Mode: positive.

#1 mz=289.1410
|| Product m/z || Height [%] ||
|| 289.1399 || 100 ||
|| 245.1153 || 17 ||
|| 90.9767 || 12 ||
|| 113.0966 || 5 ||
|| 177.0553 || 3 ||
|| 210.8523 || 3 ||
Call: Ion formula C15H22NaO4+; adduct and structure open. Confidence 0.97. Retention time: 3.5 min.
Peak formulas, by exact mass: 289.1399: precursor | 245.1153: C13H18NaO3+ | 177.0553: C10H9O3+ | 113.0966: C7H13O+

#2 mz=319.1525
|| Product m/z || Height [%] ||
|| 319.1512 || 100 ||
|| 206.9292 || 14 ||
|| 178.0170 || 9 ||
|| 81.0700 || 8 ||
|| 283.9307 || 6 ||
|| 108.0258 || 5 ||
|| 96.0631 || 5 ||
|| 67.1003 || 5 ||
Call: No annotation. Retention time: 4.0 min.

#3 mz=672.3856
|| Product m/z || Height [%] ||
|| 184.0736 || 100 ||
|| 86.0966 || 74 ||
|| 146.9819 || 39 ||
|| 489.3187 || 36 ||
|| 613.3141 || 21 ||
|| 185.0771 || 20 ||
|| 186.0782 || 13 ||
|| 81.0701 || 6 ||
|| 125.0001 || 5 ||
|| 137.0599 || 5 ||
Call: Ion formula C32H60NNaO10P+; adduct and structure open. Class: Glycerophospholipids. Confidence 0.99. Retention time: 6.5 min.
Peak formulas, by exact mass: 613.3141: C29H51NaO10P+ | 146.9819: C2H5NaO4P+ | 137.0599: C8H9O2+ | 86.0966: C5H12N+ | 81.0701: C6H9+

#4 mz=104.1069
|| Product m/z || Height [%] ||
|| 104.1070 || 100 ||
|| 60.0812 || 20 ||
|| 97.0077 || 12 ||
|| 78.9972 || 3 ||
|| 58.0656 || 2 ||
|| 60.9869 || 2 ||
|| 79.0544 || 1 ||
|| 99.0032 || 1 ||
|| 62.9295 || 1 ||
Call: Ion formula C5H14NO+; adduct and structure open. Class: Organonitrogen compounds. May be an in-source fragment. Confidence 1.00. Retention time: 3.6 min.
Peak formulas, by exact mass: 104.1070: precursor | 60.0812: C3H10N+ | 58.0656: C3H8N+

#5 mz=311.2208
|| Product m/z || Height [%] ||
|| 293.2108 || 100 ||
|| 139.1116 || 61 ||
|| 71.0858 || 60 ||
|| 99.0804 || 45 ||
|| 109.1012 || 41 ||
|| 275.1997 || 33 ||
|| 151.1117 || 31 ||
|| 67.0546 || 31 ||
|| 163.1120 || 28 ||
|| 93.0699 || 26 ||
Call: Level 3: related to FA 18:2;O, with +O -H2 (+13.9793 Da). So [M+H]+ of C18H30O4. Probably CH2 oxidized to a carbonyl; the site is not known. The scaffold is a hypothesis. Retention time: 4.7 min.
Peak formulas, by exact mass: 293.2108: C18H29O3+ | 275.1997: C18H27O2+ | 163.1120: C11H15O+ | 151.1117: C10H15O+ | 109.1012: C8H13+ | 99.0804: C6H11O+ | 93.0699: C7H9+ | 71.0858: C5H11+ | 67.0546: C5H7+

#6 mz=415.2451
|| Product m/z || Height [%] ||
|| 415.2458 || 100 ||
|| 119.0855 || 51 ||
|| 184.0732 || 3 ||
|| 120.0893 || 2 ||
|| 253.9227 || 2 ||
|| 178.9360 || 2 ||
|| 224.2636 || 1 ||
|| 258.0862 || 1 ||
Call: Ion formula C23H36NaO5+; adduct and structure open. This ion alone may not settle the call. Confidence 0.96. Retention time: 5.8 min.
Peak formulas, by exact mass: 415.2458: precursor | 119.0855: C9H11+

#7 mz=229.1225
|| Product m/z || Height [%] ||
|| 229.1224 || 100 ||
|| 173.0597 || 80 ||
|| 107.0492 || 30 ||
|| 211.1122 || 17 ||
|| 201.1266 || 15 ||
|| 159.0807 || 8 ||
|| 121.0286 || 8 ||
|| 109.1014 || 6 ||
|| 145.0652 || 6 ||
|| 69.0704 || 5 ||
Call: Ion formula C15H17O2+; adduct and structure open. Confidence 1.00. Retention time: 4.1 min.
Peak formulas, by exact mass: 229.1224: precursor | 211.1122: C15H15O+ | 201.1266: C14H17O+ | 173.0597: C11H9O2+ | 159.0807: C11H11O+ | 145.0652: C10H9O+ | 121.0286: C7H5O2+ | 109.1014: C8H13+ | 107.0492: C7H7O+ | 69.0704: C5H9+

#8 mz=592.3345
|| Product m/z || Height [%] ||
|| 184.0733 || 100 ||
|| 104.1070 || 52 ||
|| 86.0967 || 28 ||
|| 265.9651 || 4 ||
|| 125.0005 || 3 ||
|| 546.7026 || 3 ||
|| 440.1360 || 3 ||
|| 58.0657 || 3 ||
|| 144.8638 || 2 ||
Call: Ion formula C30H52NNaO7P+; adduct and structure open. Class: Glycerophospholipids. Confidence 0.99. Retention time: 6.2 min.
Peak formulas, by exact mass: 104.1070: C5H14NO+ | 86.0967: C5H12N+

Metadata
Source: Mus musculus
MS platform: Q Exactive
Preparation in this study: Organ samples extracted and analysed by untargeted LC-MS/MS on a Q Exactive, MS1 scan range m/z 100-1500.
Sex: female
Dataset: ABX 3D Mouse Plates 22-28
Keywords: 3DMouse
